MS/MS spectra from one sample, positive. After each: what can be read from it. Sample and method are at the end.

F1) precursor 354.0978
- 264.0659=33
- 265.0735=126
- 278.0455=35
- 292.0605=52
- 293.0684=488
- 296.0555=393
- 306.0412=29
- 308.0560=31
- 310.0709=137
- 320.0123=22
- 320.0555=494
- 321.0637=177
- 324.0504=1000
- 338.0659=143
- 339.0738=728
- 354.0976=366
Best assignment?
Ion C19H16NO6+, likely [M+H]+ of C19H15NO6; structure open. Estimated probability 0.99.
Peaks:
  265.0735 C16H11NO3+•
  292.0605 C17H10NO4+
  293.0684 C17H11NO4+•
  296.0555 C16H10NO5+
  310.0709 C17H12NO5+
  320.0555 C18H10NO5+
  321.0637 C18H11NO5+•
  324.0504 C17H10NO6+
  338.0659 C18H12NO6+
  339.0738 C18H13NO6+•
  354.0976 precursor

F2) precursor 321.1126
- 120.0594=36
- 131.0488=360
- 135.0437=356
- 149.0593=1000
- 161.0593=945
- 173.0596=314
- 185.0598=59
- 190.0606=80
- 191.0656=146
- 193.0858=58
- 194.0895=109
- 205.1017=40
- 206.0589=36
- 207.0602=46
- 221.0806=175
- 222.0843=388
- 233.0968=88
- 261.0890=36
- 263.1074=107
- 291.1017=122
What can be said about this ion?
Composition C20H17O4+; not identified further. Estimated probability 0.99.
Peaks:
  131.0488 C9H7O+
  135.0437 C8H7O2+
  149.0593 C9H9O2+
  161.0593 C10H9O2+
  173.0596 C11H9O2+
  185.0598 C12H9O2+
  205.1017 C16H13+
  221.0806 C12H13O4+
  291.1017 C19H15O3+

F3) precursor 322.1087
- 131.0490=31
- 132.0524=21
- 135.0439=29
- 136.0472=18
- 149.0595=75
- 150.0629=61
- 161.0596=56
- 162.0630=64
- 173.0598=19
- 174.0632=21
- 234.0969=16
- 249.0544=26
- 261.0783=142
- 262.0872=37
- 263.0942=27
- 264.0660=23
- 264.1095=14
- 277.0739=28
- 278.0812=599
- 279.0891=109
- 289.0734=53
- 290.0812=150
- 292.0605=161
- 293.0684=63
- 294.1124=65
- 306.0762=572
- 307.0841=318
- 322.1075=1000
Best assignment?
Composition C19H16NO4+; not identified further. Estimated probability 0.95.
Peaks:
  131.0490 C9H7O+
  135.0439 C8H7O2+
  149.0595 C9H9O2+
  161.0596 C10H9O2+
  249.0544 C16H9O3+
  261.0783 C17H11NO2+•
  278.0812 C17H12NO3+
  279.0891 C17H13NO3+•
  290.0812 C18H12NO3+
  292.0605 C17H10NO4+
  293.0684 C17H11NO4+•
  294.1124 C18H16NO3+
  306.0762 C18H12NO4+
  307.0841 C18H13NO4+•
  322.1075 precursor

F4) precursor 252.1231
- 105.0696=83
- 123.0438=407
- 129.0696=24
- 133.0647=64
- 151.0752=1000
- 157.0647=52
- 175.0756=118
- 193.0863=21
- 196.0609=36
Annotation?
Composition C13H18NO4+; not identified further. Likely class: Phenol esters. Estimated probability 1.00.
Peaks:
  105.0696 C8H9+
  123.0438 C7H7O2+
  133.0647 C9H9O+
  151.0752 C9H11O2+
  157.0647 C11H9O+
  175.0756 C11H11O2+

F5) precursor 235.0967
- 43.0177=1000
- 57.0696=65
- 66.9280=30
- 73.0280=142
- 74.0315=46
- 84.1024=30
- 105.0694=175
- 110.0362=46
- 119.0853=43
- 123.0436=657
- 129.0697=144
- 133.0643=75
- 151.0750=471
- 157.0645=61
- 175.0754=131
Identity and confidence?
Composition C13H15O4+; not identified further. Estimated probability 0.99.
Peaks:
  43.0177 C2H3O+
  57.0696 C4H9+
  73.0280 C3H5O2+
  105.0694 C8H9+
  119.0853 C9H11+
  123.0436 C7H7O2+
  129.0697 C10H9+
  133.0643 C9H9O+
  151.0750 C9H11O2+
  157.0645 C11H9O+
  175.0754 C11H11O2+

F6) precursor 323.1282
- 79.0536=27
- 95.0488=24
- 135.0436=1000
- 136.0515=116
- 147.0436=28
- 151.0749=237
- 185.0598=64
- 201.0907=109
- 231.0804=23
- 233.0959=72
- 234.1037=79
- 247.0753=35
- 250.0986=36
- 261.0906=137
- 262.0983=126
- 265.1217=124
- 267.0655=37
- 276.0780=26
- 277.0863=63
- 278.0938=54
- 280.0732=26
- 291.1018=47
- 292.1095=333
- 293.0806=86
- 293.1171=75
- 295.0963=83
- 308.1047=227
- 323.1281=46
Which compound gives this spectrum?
Composition C20H19O4+; not identified further. Possibly formed in the source. Estimated probability 0.99.
Peaks:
  135.0436 C8H7O2+
  136.0515 C8H8O2+•
  151.0749 C9H11O2+
  185.0598 C12H9O2+
  201.0907 C13H13O2+
  233.0959 C17H13O+
  261.0906 C18H13O2+
  262.0983 C18H14O2+•
  265.1217 C18H17O2+
  277.0863 C18H13O3+
  291.1018 C19H15O3+
  292.1095 C19H16O3+•
  293.0806 C18H13O4+
  293.1171 C19H17O3+
  295.0963 C18H15O4+
  308.1047 C19H16O4+•
  323.1281 precursor

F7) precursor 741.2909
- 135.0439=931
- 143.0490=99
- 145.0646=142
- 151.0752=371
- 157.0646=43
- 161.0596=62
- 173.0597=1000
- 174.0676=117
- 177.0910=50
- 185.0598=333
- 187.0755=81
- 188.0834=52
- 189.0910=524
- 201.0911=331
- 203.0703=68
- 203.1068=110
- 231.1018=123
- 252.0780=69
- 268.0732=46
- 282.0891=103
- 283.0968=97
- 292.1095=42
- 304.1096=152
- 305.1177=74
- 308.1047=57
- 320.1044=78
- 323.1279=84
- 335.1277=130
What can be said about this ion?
Composition C42H45O12+; not identified further. Likely class: Furanoid lignans. Estimated probability 0.98.
Peaks:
  135.0439 C8H7O2+
  143.0490 C10H7O+
  145.0646 C10H9O+
  151.0752 C9H11O2+
  157.0646 C11H9O+
  161.0596 C10H9O2+
  173.0597 C11H9O2+
  174.0676 C11H10O2+•
  177.0910 C11H13O2+
  185.0598 C12H9O2+
  187.0755 C12H11O2+
  189.0910 C12H13O2+
  201.0911 C13H13O2+
  203.0703 C12H11O3+
  203.1068 C13H15O2+
  231.1018 C14H15O3+
  282.0891 C17H14O4+•
  283.0968 C17H15O4+
  304.1096 C20H16O3+•
  305.1177 C20H17O3+
  323.1279 C20H19O4+
  335.1277 C21H19O4+
Ranked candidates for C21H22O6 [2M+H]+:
  Planinin, COc1ccc(C2OCC3C(c4ccc5c(c4)OCO5)OCC23)cc1OC 0.30
  none of these 0.70

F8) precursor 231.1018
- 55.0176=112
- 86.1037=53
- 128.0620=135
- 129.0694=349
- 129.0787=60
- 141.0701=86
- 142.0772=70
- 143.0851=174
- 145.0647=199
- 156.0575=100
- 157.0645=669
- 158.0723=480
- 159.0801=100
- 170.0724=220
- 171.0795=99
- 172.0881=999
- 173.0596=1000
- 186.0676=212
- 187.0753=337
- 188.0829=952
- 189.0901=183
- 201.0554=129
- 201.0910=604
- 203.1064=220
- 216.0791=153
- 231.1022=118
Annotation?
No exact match. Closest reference: 5-(3,4-dimethoxyphenyl)penta-2,4-dienoic acid, COc1ccc(C=CC=CC(=O)O)cc1OC ([M+H-H2O]+ 217.0859), shifted by +14.0157 (+CH2). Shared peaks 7, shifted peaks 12. Ion formula C14H15O3+. Treat the relationship as a lead only.
Peaks:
  55.0176 C3H3O+
  128.0620 C10H8+•
  129.0694 C10H9+
  143.0851 C11H11+
  145.0647 C10H9O+
  157.0645 C11H9O+
  158.0723 C11H10O+•
  159.0801 C11H11O+
  170.0724 C12H10O+•
  171.0795 C12H11O+
  172.0881 C12H12O+•
  173.0596 C11H9O2+
  186.0676 C12H10O2+•
  187.0753 C12H11O2+
  188.0829 C12H12O2+•
  189.0901 C12H13O2+
  203.1064 C13H15O2+
  231.1022 precursor

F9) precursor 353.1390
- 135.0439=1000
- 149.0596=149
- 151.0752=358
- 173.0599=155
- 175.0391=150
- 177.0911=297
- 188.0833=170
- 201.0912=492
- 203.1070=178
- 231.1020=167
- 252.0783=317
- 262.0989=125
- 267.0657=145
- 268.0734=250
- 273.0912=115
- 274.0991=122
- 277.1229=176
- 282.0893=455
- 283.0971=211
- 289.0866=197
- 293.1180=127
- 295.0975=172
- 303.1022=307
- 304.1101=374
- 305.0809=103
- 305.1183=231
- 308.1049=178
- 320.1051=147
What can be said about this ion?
Composition C21H21O5+; not identified further. Estimated probability 1.00.
Peaks:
  135.0439 C8H7O2+
  149.0596 C9H9O2+
  151.0752 C9H11O2+
  173.0599 C11H9O2+
  175.0391 C10H7O3+
  177.0911 C11H13O2+
  188.0833 C12H12O2+•
  201.0912 C13H13O2+
  203.1070 C13H15O2+
  231.1020 C14H15O3+
  252.0783 C16H12O3+•
  262.0989 C18H14O2+•
  267.0657 C16H11O4+
  268.0734 C16H12O4+•
  273.0912 C19H13O2+
  274.0991 C19H14O2+•
  303.1022 C20H15O3+
  305.0809 C19H13O4+
  308.1049 C19H16O4+•

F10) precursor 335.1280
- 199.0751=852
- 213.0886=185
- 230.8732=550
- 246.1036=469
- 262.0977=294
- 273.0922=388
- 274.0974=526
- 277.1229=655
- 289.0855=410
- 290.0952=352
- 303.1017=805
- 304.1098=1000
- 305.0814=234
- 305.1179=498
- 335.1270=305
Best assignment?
Composition C21H19O4+; not identified further. Estimated probability 1.00.
Peaks:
  199.0751 C13H11O2+
  246.1036 C18H14O+•
  262.0977 C18H14O2+•
  274.0974 C19H14O2+•
  289.0855 C19H13O3+
  303.1017 C20H15O3+
  304.1098 C20H16O3+•
  305.0814 C19H13O4+
  335.1270 precursor

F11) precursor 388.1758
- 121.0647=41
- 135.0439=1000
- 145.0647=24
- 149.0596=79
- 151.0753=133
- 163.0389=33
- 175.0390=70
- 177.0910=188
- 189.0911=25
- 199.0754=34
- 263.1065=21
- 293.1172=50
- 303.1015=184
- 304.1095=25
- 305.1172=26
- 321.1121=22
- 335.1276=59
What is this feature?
Composition C21H26NO6+; not identified further. Likely class: Furanoid lignans. Estimated probability 1.00.
Peaks:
  121.0647 C8H9O+
  135.0439 C8H7O2+
  149.0596 C9H9O2+
  151.0753 C9H11O2+
  175.0390 C10H7O3+
  177.0910 C11H13O2+
  293.1172 C19H17O3+
  303.1015 C20H15O3+
  335.1276 C21H19O4+

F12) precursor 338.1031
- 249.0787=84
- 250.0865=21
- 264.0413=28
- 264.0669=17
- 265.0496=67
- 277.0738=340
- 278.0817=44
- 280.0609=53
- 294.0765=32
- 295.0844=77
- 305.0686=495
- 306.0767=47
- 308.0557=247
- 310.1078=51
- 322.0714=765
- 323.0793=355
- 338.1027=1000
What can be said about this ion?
Composition C19H16NO5+; not identified further. Estimated probability 1.00.
Peaks:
  249.0787 C16H11NO2+•
  265.0496 C16H9O4+
  277.0738 C17H11NO3+•
  280.0609 C16H10NO4+
  294.0765 C17H12NO4+
  295.0844 C17H13NO4+•
  305.0686 C18H11NO4+•
  306.0767 C18H12NO4+
  308.0557 C17H10NO5+
  310.1078 C18H16NO4+
  322.0714 C18H12NO5+
  323.0793 C18H13NO5+•
  338.1027 precursor

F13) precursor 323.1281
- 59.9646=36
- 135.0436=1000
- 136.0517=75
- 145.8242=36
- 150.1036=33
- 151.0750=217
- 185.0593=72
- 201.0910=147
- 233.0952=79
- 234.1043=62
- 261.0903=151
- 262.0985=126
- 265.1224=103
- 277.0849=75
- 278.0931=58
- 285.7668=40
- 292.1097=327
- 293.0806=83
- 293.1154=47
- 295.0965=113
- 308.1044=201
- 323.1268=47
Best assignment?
Composition C20H19O4+; not identified further. Possibly formed in the source. Estimated probability 0.99.
Peaks:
  135.0436 C8H7O2+
  151.0750 C9H11O2+
  185.0593 C12H9O2+
  201.0910 C13H13O2+
  233.0952 C17H13O+
  261.0903 C18H13O2+
  262.0985 C18H14O2+•
  265.1224 C18H17O2+
  277.0849 C18H13O3+
  292.1097 C19H16O3+•
  293.0806 C18H13O4+
  295.0965 C18H15O4+
  308.1044 C19H16O4+•
  323.1268 precursor

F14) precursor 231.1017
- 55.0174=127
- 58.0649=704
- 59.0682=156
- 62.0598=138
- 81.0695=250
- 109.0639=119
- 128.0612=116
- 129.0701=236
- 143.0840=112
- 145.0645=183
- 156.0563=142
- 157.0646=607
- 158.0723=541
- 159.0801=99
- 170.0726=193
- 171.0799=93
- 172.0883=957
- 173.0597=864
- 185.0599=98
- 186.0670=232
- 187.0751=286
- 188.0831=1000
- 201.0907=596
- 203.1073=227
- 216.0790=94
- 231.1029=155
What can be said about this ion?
Ion C14H15O3+, likely [M+H]+ of C14H14O3; structure open. Estimated probability 0.97.
Peaks:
  55.0174 C3H3O+
  81.0695 C6H9+
  109.0639 C7H9O+
  128.0612 C10H8+•
  129.0701 C10H9+
  145.0645 C10H9O+
  156.0563 C11H8O+•
  157.0646 C11H9O+
  158.0723 C11H10O+•
  159.0801 C11H11O+
  170.0726 C12H10O+•
  171.0799 C12H11O+
  172.0883 C12H12O+•
  173.0597 C11H9O2+
  185.0599 C12H9O2+
  186.0670 C12H10O2+•
  187.0751 C12H11O2+
  188.0831 C12H12O2+•
  201.0907 C13H13O2+
  231.1029 precursor

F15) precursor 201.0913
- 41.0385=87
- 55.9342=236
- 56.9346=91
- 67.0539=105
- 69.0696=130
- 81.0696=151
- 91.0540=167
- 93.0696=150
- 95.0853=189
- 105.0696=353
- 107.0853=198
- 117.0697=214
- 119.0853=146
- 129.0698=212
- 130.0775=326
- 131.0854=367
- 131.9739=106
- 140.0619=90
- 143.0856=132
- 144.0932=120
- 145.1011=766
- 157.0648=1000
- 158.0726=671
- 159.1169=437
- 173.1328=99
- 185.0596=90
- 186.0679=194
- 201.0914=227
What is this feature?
Composition C13H13O2+; not identified further. Estimated probability 1.00.
Peaks:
  41.0385 C3H5+
  67.0539 C5H7+
  69.0696 C5H9+
  81.0696 C6H9+
  91.0540 C7H7+
  93.0696 C7H9+
  105.0696 C8H9+
  117.0697 C9H9+
  119.0853 C9H11+
  129.0698 C10H9+
  130.0775 C10H10+•
  131.0854 C10H11+
  143.0856 C11H11+
  144.0932 C11H12+•
  145.1011 C11H13+
  157.0648 C11H9O+
  158.0726 C11H10O+•
  185.0596 C12H9O2+
  186.0679 C12H10O2+•
  201.0914 precursor

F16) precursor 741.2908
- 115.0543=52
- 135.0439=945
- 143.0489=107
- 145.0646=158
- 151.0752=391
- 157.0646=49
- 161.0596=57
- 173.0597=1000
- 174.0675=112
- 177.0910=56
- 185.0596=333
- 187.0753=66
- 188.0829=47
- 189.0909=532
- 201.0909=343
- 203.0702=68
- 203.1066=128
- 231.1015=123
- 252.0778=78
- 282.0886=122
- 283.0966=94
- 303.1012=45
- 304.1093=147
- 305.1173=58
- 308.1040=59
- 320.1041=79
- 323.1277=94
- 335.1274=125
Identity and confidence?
Composition C42H45O12+; not identified further. Likely class: Furanoid lignans. Estimated probability 0.98.
Peaks:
  115.0543 C9H7+
  135.0439 C8H7O2+
  143.0489 C10H7O+
  145.0646 C10H9O+
  151.0752 C9H11O2+
  157.0646 C11H9O+
  161.0596 C10H9O2+
  173.0597 C11H9O2+
  174.0675 C11H10O2+•
  177.0910 C11H13O2+
  185.0596 C12H9O2+
  187.0753 C12H11O2+
  189.0909 C12H13O2+
  201.0909 C13H13O2+
  203.0702 C12H11O3+
  203.1066 C13H15O2+
  231.1015 C14H15O3+
  282.0886 C17H14O4+•
  283.0966 C17H15O4+
  303.1012 C20H15O3+
  304.1093 C20H16O3+•
  305.1173 C20H17O3+
  323.1277 C20H19O4+
  335.1274 C21H19O4+
Ranked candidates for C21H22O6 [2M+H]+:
  Planinin, COc1ccc(C2OCC3C(c4ccc5c(c4)OCO5)OCC23)cc1OC 0.30
  none of these 0.70

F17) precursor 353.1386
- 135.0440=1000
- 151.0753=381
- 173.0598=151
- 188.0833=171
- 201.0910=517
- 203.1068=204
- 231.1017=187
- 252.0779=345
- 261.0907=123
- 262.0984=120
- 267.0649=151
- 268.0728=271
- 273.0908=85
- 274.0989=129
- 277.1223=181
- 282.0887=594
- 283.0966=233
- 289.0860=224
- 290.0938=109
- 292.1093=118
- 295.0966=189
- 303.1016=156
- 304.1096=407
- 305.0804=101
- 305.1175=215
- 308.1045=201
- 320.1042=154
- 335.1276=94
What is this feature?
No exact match. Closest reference: eudesmin, COc1ccc(C2OCC3C(c4ccc(OC)c(OC)c4)OCC23)cc1OC ([M+H-H2O]+ 369.1697), shifted by -16.0313 (-CH4). (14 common, 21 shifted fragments) Ion formula C21H21O5+. The scaffold is a hypothesis.
Peaks:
  135.0440 C8H7O2+
  151.0753 C9H11O2+
  173.0598 C11H9O2+
  188.0833 C12H12O2+•
  201.0910 C13H13O2+
  203.1068 C13H15O2+
  231.1017 C14H15O3+
  252.0779 C16H12O3+•
  261.0907 C18H13O2+
  262.0984 C18H14O2+•
  267.0649 C16H11O4+
  268.0728 C16H12O4+•
  273.0908 C19H13O2+
  277.1223 C19H17O2+
  282.0887 C17H14O4+•
  283.0966 C17H15O4+
  289.0860 C19H13O3+
  290.0938 C19H14O3+•
  295.0966 C18H15O4+
  303.1016 C20H15O3+
  304.1096 C20H16O3+•
  305.0804 C19H13O4+
  305.1175 C20H17O3+
  308.1045 C19H16O4+•
  320.1042 C20H16O4+•
  335.1276 C21H19O4+

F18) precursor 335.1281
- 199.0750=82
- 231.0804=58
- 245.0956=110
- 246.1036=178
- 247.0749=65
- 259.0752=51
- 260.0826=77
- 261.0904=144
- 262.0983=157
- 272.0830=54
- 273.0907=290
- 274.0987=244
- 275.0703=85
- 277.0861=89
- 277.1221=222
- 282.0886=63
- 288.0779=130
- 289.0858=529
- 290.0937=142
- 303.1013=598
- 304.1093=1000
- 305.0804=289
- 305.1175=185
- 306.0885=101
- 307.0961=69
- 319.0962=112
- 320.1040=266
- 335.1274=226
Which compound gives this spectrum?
Composition C21H19O4+; not identified further. Estimated probability 1.00.
Peaks:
  199.0750 C13H11O2+
  231.0804 C17H11O+
  245.0956 C18H13O+
  246.1036 C18H14O+•
  247.0749 C17H11O2+
  259.0752 C18H11O2+
  261.0904 C18H13O2+
  262.0983 C18H14O2+•
  273.0907 C19H13O2+
  274.0987 C19H14O2+•
  275.0703 C18H11O3+
  277.0861 C18H13O3+
  277.1221 C19H17O2+
  288.0779 C19H12O3+•
  289.0858 C19H13O3+
  290.0937 C19H14O3+•
  303.1013 C20H15O3+
  304.1093 C20H16O3+•
  305.0804 C19H13O4+
  305.1175 C20H17O3+
  306.0885 C19H14O4+•
  307.0961 C19H15O4+
  319.0962 C20H15O4+
  320.1040 C20H16O4+•
  335.1274 precursor

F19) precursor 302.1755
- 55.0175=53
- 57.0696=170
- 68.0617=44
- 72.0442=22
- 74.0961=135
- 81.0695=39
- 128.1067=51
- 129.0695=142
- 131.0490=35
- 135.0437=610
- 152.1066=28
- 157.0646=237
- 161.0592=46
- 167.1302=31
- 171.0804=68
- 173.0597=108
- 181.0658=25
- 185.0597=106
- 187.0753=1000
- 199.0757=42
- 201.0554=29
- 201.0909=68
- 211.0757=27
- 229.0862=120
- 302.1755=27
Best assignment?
Ion C18H24NO3+, likely [M+H]+ of C18H23NO3; structure open. Estimated probability 0.98.
Peaks:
  55.0175 C3H3O+
  57.0696 C4H9+
  74.0961 C4H12N+
  128.1067 C7H14NO+
  129.0695 C10H9+
  135.0437 C8H7O2+
  157.0646 C11H9O+
  161.0592 C10H9O2+
  171.0804 C12H11O+
  173.0597 C11H9O2+
  185.0597 C12H9O2+
  187.0753 C12H11O2+
  199.0757 C13H11O2+
  201.0909 C13H13O2+
  229.0862 C14H13O3+
  302.1755 precursor

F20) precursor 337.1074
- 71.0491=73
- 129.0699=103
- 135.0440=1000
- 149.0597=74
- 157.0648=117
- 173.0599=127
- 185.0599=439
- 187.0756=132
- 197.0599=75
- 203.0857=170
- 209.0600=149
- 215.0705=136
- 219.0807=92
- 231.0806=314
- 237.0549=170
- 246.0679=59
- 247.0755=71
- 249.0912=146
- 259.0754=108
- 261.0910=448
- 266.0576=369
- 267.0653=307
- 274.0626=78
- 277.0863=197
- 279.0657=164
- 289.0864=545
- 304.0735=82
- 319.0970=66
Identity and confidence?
[M+H-H2O]+ of Sesamin (C20H18O6); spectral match. c1cc2c(cc1C1OCC3C(c4ccc5c(c4)OCO5)OCC13)OCO2. Class: Lignans, neolignans and related compounds > Furanoid lignans.
Peaks:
  71.0491 C4H7O+
  129.0699 C10H9+
  135.0440 C8H7O2+
  149.0597 C9H9O2+
  157.0648 C11H9O+
  173.0599 C11H9O2+
  185.0599 C12H9O2+
  187.0756 C12H11O2+
  197.0599 C13H9O2+
  203.0857 C16H11+
  209.0600 C14H9O2+
  215.0705 C13H11O3+
  219.0807 C16H11O+
  231.0806 C17H11O+
  237.0549 C15H9O3+
  247.0755 C17H11O2+
  249.0912 C17H13O2+
  259.0754 C18H11O2+
  261.0910 C18H13O2+
  266.0576 C16H10O4+•
  267.0653 C16H11O4+
  277.0863 C18H13O3+
  279.0657 C17H11O4+
  289.0864 C19H13O3+
  319.0970 C20H15O4+

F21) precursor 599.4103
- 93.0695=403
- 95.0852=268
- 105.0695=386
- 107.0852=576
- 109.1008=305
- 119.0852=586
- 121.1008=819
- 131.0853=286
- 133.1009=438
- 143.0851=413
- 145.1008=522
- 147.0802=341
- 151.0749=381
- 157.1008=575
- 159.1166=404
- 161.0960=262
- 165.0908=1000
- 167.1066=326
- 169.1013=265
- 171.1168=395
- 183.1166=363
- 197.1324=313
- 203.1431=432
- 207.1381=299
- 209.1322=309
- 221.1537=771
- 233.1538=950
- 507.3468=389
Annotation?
Composition C40H55O4+; not identified further. Likely class: Prenol lipids. Estimated probability 0.99.
Peaks:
  93.0695 C7H9+
  95.0852 C7H11+
  105.0695 C8H9+
  107.0852 C8H11+
  109.1008 C8H13+
  119.0852 C9H11+
  121.1008 C9H13+
  131.0853 C10H11+
  133.1009 C10H13+
  143.0851 C11H11+
  145.1008 C11H13+
  147.0802 C10H11O+
  151.0749 C9H11O2+
  157.1008 C12H13+
  159.1166 C12H15+
  161.0960 C11H13O+
  165.0908 C10H13O2+
  167.1066 C10H15O2+
  169.1013 C13H13+
  171.1168 C13H15+
  183.1166 C14H15+
  197.1324 C15H17+
  203.1431 C14H19O+
  207.1381 C13H19O2+
  209.1322 C16H17+
  221.1537 C14H21O2+
  233.1538 C15H21O2+
  507.3468 C33H47O4+

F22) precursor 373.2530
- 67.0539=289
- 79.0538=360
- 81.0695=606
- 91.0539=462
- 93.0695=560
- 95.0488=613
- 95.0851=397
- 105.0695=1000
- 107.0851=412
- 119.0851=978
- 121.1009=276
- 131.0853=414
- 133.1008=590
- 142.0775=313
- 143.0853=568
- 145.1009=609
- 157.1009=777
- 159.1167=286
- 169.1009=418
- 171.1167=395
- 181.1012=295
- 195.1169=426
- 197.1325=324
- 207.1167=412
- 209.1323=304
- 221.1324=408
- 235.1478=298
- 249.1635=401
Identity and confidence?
Formula only (level 4): ion C27H33O+; adduct uncertain.
Peaks:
  67.0539 C5H7+
  79.0538 C6H7+
  81.0695 C6H9+
  91.0539 C7H7+
  93.0695 C7H9+
  95.0488 C6H7O+
  95.0851 C7H11+
  105.0695 C8H9+
  107.0851 C8H11+
  119.0851 C9H11+
  121.1009 C9H13+
  131.0853 C10H11+
  133.1008 C10H13+
  142.0775 C11H10+•
  143.0853 C11H11+
  145.1009 C11H13+
  157.1009 C12H13+
  159.1167 C12H15+
  169.1009 C13H13+
  171.1167 C13H15+
  181.1012 C14H13+
  195.1169 C15H15+
  197.1325 C15H17+
  207.1167 C16H15+
  209.1323 C16H17+
  221.1324 C17H17+
  235.1478 C18H19+
  249.1635 C19H21+
